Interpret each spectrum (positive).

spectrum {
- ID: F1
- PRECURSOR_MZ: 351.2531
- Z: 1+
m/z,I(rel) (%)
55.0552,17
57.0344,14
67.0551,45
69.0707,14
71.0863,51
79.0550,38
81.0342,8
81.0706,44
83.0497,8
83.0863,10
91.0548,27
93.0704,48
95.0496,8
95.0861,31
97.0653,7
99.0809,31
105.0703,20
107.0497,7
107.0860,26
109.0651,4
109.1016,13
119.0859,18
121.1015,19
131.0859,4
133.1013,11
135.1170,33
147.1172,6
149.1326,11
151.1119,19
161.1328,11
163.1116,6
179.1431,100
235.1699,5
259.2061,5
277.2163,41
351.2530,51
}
Composition C21H35O4+; not identified further. Energy setting: 27.5.
Assigned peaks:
  55.0552 C4H7+
  57.0344 C3H5O+
  67.0551 C5H7+
  69.0707 C5H9+
  71.0863 C5H11+
  79.0550 C6H7+
  81.0342 C5H5O+
  81.0706 C6H9+
  83.0497 C5H7O+
  83.0863 C6H11+
  91.0548 C7H7+
  93.0704 C7H9+
  95.0496 C6H7O+
  95.0861 C7H11+
  97.0653 C6H9O+
  99.0809 C6H11O+
  105.0703 C8H9+
  107.0497 C7H7O+
  107.0860 C8H11+
  109.0651 C7H9O+
  109.1016 C8H13+
  119.0859 C9H11+
  121.1015 C9H13+
  131.0859 C10H11+
  133.1013 C10H13+
  135.1170 C10H15+
  147.1172 C11H15+
  149.1326 C11H17+
  151.1119 C10H15O+
  161.1328 C12H17+
  163.1116 C11H15O+
  179.1431 C12H19O+
  235.1699 C15H23O2+
  259.2061 C18H27O+ loss of C3H8O3
  277.2163 C18H29O2+ loss of C3H6O2
  351.2530 precursor

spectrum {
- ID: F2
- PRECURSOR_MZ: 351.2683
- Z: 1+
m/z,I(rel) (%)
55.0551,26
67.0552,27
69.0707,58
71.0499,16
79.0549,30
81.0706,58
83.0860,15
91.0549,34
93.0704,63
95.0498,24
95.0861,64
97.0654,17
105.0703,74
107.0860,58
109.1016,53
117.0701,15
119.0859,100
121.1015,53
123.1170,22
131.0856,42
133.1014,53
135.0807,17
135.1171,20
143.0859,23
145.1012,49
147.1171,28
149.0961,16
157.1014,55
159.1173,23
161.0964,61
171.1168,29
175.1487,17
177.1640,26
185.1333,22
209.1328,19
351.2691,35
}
Composition C25H35O+; not identified further. Class: Prenol lipids. Energy setting: 27.5.
Assigned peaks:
  55.0551 C4H7+
  67.0552 C5H7+
  69.0707 C5H9+
  71.0499 C4H7O+
  79.0549 C6H7+
  81.0706 C6H9+
  83.0860 C6H11+
  91.0549 C7H7+
  93.0704 C7H9+
  95.0498 C6H7O+
  95.0861 C7H11+
  97.0654 C6H9O+
  105.0703 C8H9+
  107.0860 C8H11+
  109.1016 C8H13+
  117.0701 C9H9+
  119.0859 C9H11+
  121.1015 C9H13+
  123.1170 C9H15+
  131.0856 C10H11+
  133.1014 C10H13+
  135.0807 C9H11O+
  135.1171 C10H15+
  143.0859 C11H11+
  145.1012 C11H13+
  147.1171 C11H15+
  149.0961 C10H13O+
  157.1014 C12H13+
  159.1173 C12H15+
  161.0964 C11H13O+
  171.1168 C13H15+
  175.1487 C13H19+
  177.1640 C13H21+
  185.1333 C14H17+
  209.1328 C16H17+
  351.2691 precursor

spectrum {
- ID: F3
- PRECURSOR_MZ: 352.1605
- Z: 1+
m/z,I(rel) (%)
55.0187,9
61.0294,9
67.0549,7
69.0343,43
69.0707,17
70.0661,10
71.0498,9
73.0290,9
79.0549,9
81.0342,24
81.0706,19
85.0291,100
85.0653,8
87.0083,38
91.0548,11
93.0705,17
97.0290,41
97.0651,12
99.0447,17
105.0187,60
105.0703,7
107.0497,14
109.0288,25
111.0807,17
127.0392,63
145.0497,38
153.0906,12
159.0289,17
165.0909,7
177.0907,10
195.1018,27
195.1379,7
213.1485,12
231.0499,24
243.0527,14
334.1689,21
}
Likely formula C14H22O9 ([M+NH4]+, ion C14H26NO9+). Energy setting: 27.5.
Candidates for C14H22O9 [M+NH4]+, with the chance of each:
  CC(C)=CCOC1OC(COC(=O)CC(=O)O)C(O)C(O)C1O (in silico): 10%
  C=CC(C)(C)OC1OC(COC(=O)CC(=O)O)C(O)C(O)C1O (in silico): 4%
  other: 86%
Assigned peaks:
  55.0187 C3H3O+
  61.0294 C2H5O2+
  67.0549 C5H7+
  69.0343 C4H5O+
  69.0707 C5H9+
  71.0498 C4H7O+
  73.0290 C3H5O2+
  79.0549 C6H7+
  81.0342 C5H5O+
  81.0706 C6H9+
  85.0291 C4H5O2+
  85.0653 C5H9O+
  87.0083 C3H3O3+
  91.0548 C7H7+
  93.0705 C7H9+
  97.0290 C5H5O2+
  97.0651 C6H9O+
  99.0447 C5H7O2+
  105.0187 C3H5O4+
  105.0703 C8H9+
  107.0497 C7H7O+
  109.0288 C6H5O2+
  111.0807 C7H11O+
  127.0392 C6H7O3+
  145.0497 C6H9O4+
  153.0906 C9H13O2+
  159.0289 C6H7O5+
  165.0909 C10H13O2+
  177.0907 C11H13O2+
  195.1018 C11H15O3+
  195.1379 C12H19O2+
  213.1485 C12H21O3+

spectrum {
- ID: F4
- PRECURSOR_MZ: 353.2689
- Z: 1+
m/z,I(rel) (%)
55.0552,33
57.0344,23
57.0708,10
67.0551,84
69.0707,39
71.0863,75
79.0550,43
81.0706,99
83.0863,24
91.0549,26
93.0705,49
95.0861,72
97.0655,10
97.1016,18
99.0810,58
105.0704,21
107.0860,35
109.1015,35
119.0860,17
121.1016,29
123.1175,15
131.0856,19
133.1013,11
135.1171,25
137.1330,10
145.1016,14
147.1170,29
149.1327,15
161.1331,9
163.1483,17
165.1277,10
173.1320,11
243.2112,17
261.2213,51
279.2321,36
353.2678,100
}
Composition C21H37O4+; not identified further. Energy setting: 27.5.
Assigned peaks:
  55.0552 C4H7+
  57.0344 C3H5O+
  57.0708 C4H9+
  67.0551 C5H7+
  69.0707 C5H9+
  71.0863 C5H11+
  79.0550 C6H7+
  81.0706 C6H9+
  83.0863 C6H11+
  91.0549 C7H7+
  93.0705 C7H9+
  95.0861 C7H11+
  97.0655 C6H9O+
  97.1016 C7H13+
  99.0810 C6H11O+
  105.0704 C8H9+
  107.0860 C8H11+
  109.1015 C8H13+
  119.0860 C9H11+
  121.1016 C9H13+
  123.1175 C9H15+
  131.0856 C10H11+
  133.1013 C10H13+
  135.1171 C10H15+
  137.1330 C10H17+
  145.1016 C11H13+
  147.1170 C11H15+
  149.1327 C11H17+
  161.1331 C12H17+
  163.1483 C12H19+
  165.1277 C11H17O+
  173.1320 C13H17+
  243.2112 C18H27+
  261.2213 C18H29O+ loss of C3H8O3
  279.2321 C18H31O2+ loss of C3H6O2
  353.2678 precursor

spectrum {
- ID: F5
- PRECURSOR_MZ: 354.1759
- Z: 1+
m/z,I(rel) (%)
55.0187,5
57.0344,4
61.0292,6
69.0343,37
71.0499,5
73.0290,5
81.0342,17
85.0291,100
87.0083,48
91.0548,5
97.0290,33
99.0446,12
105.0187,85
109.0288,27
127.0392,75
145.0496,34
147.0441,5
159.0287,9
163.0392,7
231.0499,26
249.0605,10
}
Likely formula C14H24O9 ([M+NH4]+, ion C14H28NO9+). Class: Fatty Acyls. Energy setting: 27.5.
Candidates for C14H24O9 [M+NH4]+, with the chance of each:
  CC(C)CCOC1OC(COC(=O)CC(=O)O)C(O)C(O)C1O (in silico): 7%
  CCCCCOC1OC(COC(=O)CC(=O)O)C(O)C(O)C1O (in silico): 5%
  other: 88%
Assigned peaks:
  55.0187 C3H3O+
  57.0344 C3H5O+
  61.0292 C2H5O2+
  69.0343 C4H5O+
  71.0499 C4H7O+
  73.0290 C3H5O2+
  81.0342 C5H5O+
  85.0291 C4H5O2+
  87.0083 C3H3O3+
  91.0548 C7H7+
  97.0290 C5H5O2+
  99.0446 C5H7O2+
  105.0187 C3H5O4+
  109.0288 C6H5O2+
  127.0392 C6H7O3+
  145.0496 C6H9O4+
  147.0441 C9H7O2+
  159.0287 C6H7O5+
  163.0392 C9H7O3+

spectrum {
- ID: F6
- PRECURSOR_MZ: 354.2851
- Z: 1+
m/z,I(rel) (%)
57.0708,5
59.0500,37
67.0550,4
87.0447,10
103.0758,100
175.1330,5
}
Likely formula C17H36O6 ([M+NH4]+, ion C17H40NO6+). Class: Organooxygen compounds. Energy setting: 27.5.
Candidates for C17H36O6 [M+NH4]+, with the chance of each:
  CCCCOCCOCCOCOCCOCCOCCCC: 42%
  other: 58%
Assigned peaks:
  57.0708 C4H9+
  59.0500 C3H7O+
  67.0550 C5H7+
  87.0447 C4H7O2+
  103.0758 C5H11O2+
  175.1330 C9H19O3+

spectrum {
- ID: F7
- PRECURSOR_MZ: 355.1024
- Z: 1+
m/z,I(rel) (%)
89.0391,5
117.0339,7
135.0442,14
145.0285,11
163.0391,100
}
Putatively Chlorogenic Acid (C16H18O9, [M+H]+): O=C(C=Cc1ccc(O)c(O)c1)OC1CC(O)(C(=O)O)CC(O)C1O The isomer Cryptochlorogenic acid (O=C(C=Cc1ccc(O)c(O)c1)OC1C(O)CC(O)(C(=O)O)CC1O) fits about as well. Belongs to Organic oxygen compounds / Organooxygen compounds. Energy setting: 27.5.
Assigned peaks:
  89.0391 C7H5+
  117.0339 C8H5O+
  135.0442 C8H7O2+
  145.0285 C9H5O2+
  163.0391 C9H7O3+

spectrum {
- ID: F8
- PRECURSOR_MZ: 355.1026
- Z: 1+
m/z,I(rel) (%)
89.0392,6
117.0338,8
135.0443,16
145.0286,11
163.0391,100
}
C16H18O9, seen as [M+H]+. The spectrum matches Chlorogenic Acid, c1c(C=CC(=O)OC2CC(O)(C(=O)O)CC(O)C2O)ccc(O)c1O (MSI level 2). The spectrum does not separate it from Cryptochlorogenic acid (O=C(C=Cc1ccc(O)c(O)c1)OC1C(O)CC(O)(C(=O)O)CC1O). Energy setting: 27.5.
Assigned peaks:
  89.0392 C7H5+
  117.0338 C8H5O+
  135.0443 C8H7O2+
  145.0286 C9H5O2+
  163.0391 C9H7O3+

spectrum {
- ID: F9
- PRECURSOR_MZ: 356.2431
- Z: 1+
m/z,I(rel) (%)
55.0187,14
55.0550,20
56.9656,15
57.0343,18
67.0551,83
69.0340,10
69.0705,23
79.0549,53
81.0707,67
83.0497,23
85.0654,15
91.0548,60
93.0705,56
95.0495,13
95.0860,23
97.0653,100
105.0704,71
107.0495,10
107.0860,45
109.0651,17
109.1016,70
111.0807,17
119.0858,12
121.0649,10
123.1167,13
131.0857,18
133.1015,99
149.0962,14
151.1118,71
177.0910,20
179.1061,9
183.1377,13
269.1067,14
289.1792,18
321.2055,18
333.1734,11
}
Likely formula C19H30O5 ([M+NH4]+, ion C19H34NO5+). Energy setting: 27.5.
Assigned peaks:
  55.0187 C3H3O+
  55.0550 C4H7+
  57.0343 C3H5O+
  67.0551 C5H7+
  69.0340 C4H5O+
  69.0705 C5H9+
  79.0549 C6H7+
  81.0707 C6H9+
  83.0497 C5H7O+
  85.0654 C5H9O+
  91.0548 C7H7+
  93.0705 C7H9+
  95.0495 C6H7O+
  95.0860 C7H11+
  97.0653 C6H9O+
  105.0704 C8H9+
  107.0495 C7H7O+
  107.0860 C8H11+
  109.0651 C7H9O+
  109.1016 C8H13+
  111.0807 C7H11O+
  119.0858 C9H11+
  121.0649 C8H9O+
  123.1167 C9H15+
  131.0857 C10H11+
  133.1015 C10H13+
  149.0962 C10H13O+
  151.1118 C10H15O+
  177.0910 C11H13O2+
  179.1061 C11H15O2+
  183.1377 C11H19O2+

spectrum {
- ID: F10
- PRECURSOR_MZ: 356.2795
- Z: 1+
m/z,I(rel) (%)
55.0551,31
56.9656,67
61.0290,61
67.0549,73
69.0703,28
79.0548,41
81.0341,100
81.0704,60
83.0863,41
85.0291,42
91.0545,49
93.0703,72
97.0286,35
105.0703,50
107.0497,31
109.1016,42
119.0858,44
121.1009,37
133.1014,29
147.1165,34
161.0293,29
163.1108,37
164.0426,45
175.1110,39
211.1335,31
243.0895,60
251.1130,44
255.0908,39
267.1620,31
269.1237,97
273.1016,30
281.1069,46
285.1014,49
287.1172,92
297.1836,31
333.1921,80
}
Composition C20H38NO4+; not identified further. Energy setting: 27.5.
Assigned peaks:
  55.0551 C4H7+
  61.0290 C2H5O2+
  67.0549 C5H7+
  69.0703 C5H9+
  79.0548 C6H7+
  81.0341 C5H5O+
  81.0704 C6H9+
  83.0863 C6H11+
  85.0291 C4H5O2+
  91.0545 C7H7+
  93.0703 C7H9+
  97.0286 C5H5O2+
  105.0703 C8H9+
  107.0497 C7H7O+
  109.1016 C8H13+
  119.0858 C9H11+
  121.1009 C9H13+
  133.1014 C10H13+
  147.1165 C11H15+
  211.1335 C12H19O3+

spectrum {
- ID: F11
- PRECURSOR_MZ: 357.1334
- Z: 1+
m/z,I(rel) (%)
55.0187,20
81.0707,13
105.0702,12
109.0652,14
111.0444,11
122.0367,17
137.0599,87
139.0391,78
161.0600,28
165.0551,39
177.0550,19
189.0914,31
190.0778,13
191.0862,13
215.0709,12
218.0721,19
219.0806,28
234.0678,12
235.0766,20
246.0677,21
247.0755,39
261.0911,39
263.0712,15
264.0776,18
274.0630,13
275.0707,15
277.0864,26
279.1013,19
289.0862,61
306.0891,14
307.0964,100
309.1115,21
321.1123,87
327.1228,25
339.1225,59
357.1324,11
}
Composition C20H21O6+; not identified further. Energy setting: 27.5.
Assigned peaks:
  55.0187 C3H3O+
  81.0707 C6H9+
  105.0702 C8H9+
  109.0652 C7H9O+
  111.0444 C6H7O2+
  122.0367 C7H6O2+•
  137.0599 C8H9O2+
  139.0391 C7H7O3+
  161.0600 C10H9O2+
  165.0551 C9H9O3+
  177.0550 C10H9O3+
  189.0914 C12H13O2+
  190.0778 C15H10+•
  191.0862 C15H11+
  215.0709 C13H11O3+
  218.0721 C16H10O+•
  219.0806 C16H11O+
  234.0678 C16H10O2+•
  235.0766 C16H11O2+
  246.0677 C17H10O2+•
  247.0755 C17H11O2+
  261.0911 C18H13O2+ loss of C2H8O4
  263.0712 C17H11O3+ loss of C3H10O3
  274.0630 C18H10O3+•
  275.0707 C18H11O3+ loss of C2H10O3
  277.0864 C18H13O3+ loss of C2H8O3
  279.1013 C18H15O3+ loss of C2H6O3
  289.0862 C19H13O3+ loss of CH8O3
  306.0891 C19H14O4+•
  307.0964 C19H15O4+ loss of CH6O2
  321.1123 C20H17O4+ loss of 2 H2O
  327.1228 C19H19O5+ loss of CH2O
  339.1225 C20H19O5+ loss of H2O
  357.1324 precursor

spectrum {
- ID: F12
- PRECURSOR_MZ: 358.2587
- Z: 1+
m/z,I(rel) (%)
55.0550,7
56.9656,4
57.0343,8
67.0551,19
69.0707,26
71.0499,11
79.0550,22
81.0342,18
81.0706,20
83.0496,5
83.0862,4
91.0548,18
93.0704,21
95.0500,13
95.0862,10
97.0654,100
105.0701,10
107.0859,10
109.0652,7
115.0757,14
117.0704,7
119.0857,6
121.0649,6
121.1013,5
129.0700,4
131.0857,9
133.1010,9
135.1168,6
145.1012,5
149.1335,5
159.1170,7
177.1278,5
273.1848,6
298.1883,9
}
Likely formula C19H32O5 ([M+NH4]+, ion C19H36NO5+). Energy setting: 27.5.
Assigned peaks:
  55.0550 C4H7+
  57.0343 C3H5O+
  67.0551 C5H7+
  69.0707 C5H9+
  71.0499 C4H7O+
  79.0550 C6H7+
  81.0342 C5H5O+
  81.0706 C6H9+
  83.0496 C5H7O+
  83.0862 C6H11+
  91.0548 C7H7+
  93.0704 C7H9+
  95.0500 C6H7O+
  95.0862 C7H11+
  97.0654 C6H9O+
  105.0701 C8H9+
  107.0859 C8H11+
  109.0652 C7H9O+
  115.0757 C6H11O2+
  117.0704 C9H9+
  119.0857 C9H11+
  121.0649 C8H9O+
  121.1013 C9H13+
  129.0700 C10H9+
  131.0857 C10H11+
  133.1010 C10H13+
  135.1168 C10H15+
  145.1012 C11H13+
  149.1335 C11H17+
  159.1170 C12H15+
  177.1278 C12H17O+
  273.1848 C18H25O2+ loss of CH11NO3

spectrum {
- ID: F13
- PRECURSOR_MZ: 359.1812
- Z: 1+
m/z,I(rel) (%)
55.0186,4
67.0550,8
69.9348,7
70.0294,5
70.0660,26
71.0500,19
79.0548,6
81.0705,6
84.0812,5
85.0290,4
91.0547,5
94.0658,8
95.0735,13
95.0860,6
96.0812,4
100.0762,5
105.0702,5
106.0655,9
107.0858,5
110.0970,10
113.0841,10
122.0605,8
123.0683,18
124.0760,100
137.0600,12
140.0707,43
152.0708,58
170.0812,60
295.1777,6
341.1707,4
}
Ion formula probably C16H27N2O7+. Energy setting: 27.5.
Assigned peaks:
  55.0186 C3H3O+
  67.0550 C5H7+
  70.0294 C3H4NO+
  70.0660 C4H8N+
  71.0500 C4H7O+
  79.0548 C6H7+
  81.0705 C6H9+
  84.0812 C5H10N+
  85.0290 C4H5O2+
  91.0547 C7H7+
  94.0658 C6H8N+
  95.0860 C7H11+
  96.0812 C6H10N+
  100.0762 C5H10NO+
  105.0702 C8H9+
  106.0655 C7H8N+
  107.0858 C8H11+
  110.0970 C7H12N+
  122.0605 C7H8NO+
  123.0683 C7H9NO+•
  124.0760 C7H10NO+
  137.0600 C8H9O2+
  140.0707 C7H10NO2+
  152.0708 C8H10NO2+
  170.0812 C8H12NO3+
  341.1707 C16H25N2O6+ loss of H2O

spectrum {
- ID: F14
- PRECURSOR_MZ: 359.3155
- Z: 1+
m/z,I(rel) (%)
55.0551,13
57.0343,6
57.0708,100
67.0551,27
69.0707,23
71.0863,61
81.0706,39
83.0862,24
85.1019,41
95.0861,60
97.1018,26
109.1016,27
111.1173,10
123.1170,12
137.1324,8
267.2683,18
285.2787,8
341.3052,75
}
Lipid MG 18:0 (C21H42O4, [M+H]+), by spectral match. Energy setting: 27.5.
Assigned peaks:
  55.0551 C4H7+
  57.0343 C3H5O+
  57.0708 C4H9+
  67.0551 C5H7+
  69.0707 C5H9+
  71.0863 C5H11+
  81.0706 C6H9+
  83.0862 C6H11+
  85.1019 C6H13+
  95.0861 C7H11+
  97.1018 C7H13+
  109.1016 C8H13+
  111.1173 C8H15+
  123.1170 C9H15+
  137.1324 C10H17+
  267.2683 C18H35O+ loss of C3H8O3
  285.2787 C18H37O2+ loss of C3H6O2
  341.3052 C21H41O3+ loss of H2O

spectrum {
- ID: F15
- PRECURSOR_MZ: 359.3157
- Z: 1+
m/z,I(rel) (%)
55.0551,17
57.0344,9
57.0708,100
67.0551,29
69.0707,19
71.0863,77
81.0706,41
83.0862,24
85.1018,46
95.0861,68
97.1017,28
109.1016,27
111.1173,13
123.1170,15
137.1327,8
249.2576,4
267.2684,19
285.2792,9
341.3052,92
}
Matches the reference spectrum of MG 18:0: C21H42O4, ion [M+H]+. Class: monoacylglycerol. Energy setting: 27.5.
Assigned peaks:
  55.0551 C4H7+
  57.0344 C3H5O+
  57.0708 C4H9+
  67.0551 C5H7+
  69.0707 C5H9+
  71.0863 C5H11+
  81.0706 C6H9+
  83.0862 C6H11+
  85.1018 C6H13+
  95.0861 C7H11+
  97.1017 C7H13+
  109.1016 C8H13+
  111.1173 C8H15+
  123.1170 C9H15+
  137.1327 C10H17+
  249.2576 C18H33+
  267.2684 C18H35O+ loss of C3H8O3
  285.2792 C18H37O2+ loss of C3H6O2
  341.3052 C21H41O3+ loss of H2O

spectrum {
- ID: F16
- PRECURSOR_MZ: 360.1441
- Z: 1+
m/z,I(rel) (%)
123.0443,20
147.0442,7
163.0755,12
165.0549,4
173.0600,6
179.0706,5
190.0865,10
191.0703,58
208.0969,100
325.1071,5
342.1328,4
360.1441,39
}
Composition C19H22NO6+; not identified further. Class: Flavonoids. Energy setting: 27.5.
Assigned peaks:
  123.0443 C7H7O2+
  147.0442 C9H7O2+
  163.0755 C10H11O2+
  165.0549 C9H9O3+
  173.0600 C11H9O2+
  179.0706 C10H11O3+
  190.0865 C11H12NO2+
  191.0703 C11H11O3+
  208.0969 C11H14NO3+
  325.1071 C19H17O5+ loss of H2O + NH3
  360.1441 precursor

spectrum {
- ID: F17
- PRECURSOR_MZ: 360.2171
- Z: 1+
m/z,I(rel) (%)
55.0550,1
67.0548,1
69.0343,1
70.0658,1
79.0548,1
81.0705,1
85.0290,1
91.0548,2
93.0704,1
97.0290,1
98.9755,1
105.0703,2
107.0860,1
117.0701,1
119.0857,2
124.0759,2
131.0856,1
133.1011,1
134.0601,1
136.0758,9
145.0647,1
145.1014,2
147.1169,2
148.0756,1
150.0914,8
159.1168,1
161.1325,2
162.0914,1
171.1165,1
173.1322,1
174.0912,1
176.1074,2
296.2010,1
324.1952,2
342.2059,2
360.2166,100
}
Composition C21H30NO4+; not identified further. Energy setting: 27.5.
Assigned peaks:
  55.0550 C4H7+
  67.0548 C5H7+
  69.0343 C4H5O+
  70.0658 C4H8N+
  79.0548 C6H7+
  81.0705 C6H9+
  85.0290 C4H5O2+
  91.0548 C7H7+
  93.0704 C7H9+
  97.0290 C5H5O2+
  105.0703 C8H9+
  107.0860 C8H11+
  117.0701 C9H9+
  119.0857 C9H11+
  124.0759 C7H10NO+
  131.0856 C10H11+
  133.1011 C10H13+
  134.0601 C8H8NO+
  136.0758 C8H10NO+
  145.0647 C10H9O+
  145.1014 C11H13+
  147.1169 C11H15+
  148.0756 C9H10NO+
  150.0914 C9H12NO+
  159.1168 C12H15+
  161.1325 C12H17+
  162.0914 C10H12NO+
  171.1165 C13H15+
  173.1322 C13H17+
  174.0912 C11H12NO+
  176.1074 C11H14NO+
  296.2010 C20H26NO+ loss of CH2O2 + H2O
  342.2059 C21H28NO3+ loss of H2O
  360.2166 precursor

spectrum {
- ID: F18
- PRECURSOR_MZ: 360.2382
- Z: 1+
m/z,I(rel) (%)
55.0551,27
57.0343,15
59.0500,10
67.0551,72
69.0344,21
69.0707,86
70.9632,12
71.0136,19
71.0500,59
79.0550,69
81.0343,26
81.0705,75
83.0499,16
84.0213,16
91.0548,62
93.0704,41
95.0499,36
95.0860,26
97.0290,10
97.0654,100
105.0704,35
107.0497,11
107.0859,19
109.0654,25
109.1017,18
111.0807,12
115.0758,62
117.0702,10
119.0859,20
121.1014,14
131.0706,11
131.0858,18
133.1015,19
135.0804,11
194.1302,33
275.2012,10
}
Likely formula C18H30O6 ([M+NH4]+, ion C18H34NO6+). Energy setting: 27.5.
Assigned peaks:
  55.0551 C4H7+
  57.0343 C3H5O+
  59.0500 C3H7O+
  67.0551 C5H7+
  69.0344 C4H5O+
  69.0707 C5H9+
  71.0136 C3H3O2+
  71.0500 C4H7O+
  79.0550 C6H7+
  81.0343 C5H5O+
  81.0705 C6H9+
  83.0499 C5H7O+
  91.0548 C7H7+
  93.0704 C7H9+
  95.0499 C6H7O+
  95.0860 C7H11+
  97.0290 C5H5O2+
  97.0654 C6H9O+
  105.0704 C8H9+
  107.0497 C7H7O+
  107.0859 C8H11+
  109.0654 C7H9O+
  109.1017 C8H13+
  111.0807 C7H11O+
  115.0758 C6H11O2+
  117.0702 C9H9+
  119.0859 C9H11+
  121.1014 C9H13+
  131.0706 C6H11O3+
  131.0858 C10H11+
  133.1015 C10H13+
  135.0804 C9H11O+
  194.1302 C12H18O2+•

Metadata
Study organism: Coffea arabica
MS platform: Q Exactive
Data set: Reference metabolome of Coffea arabica, several tissues, redundant spectra removed
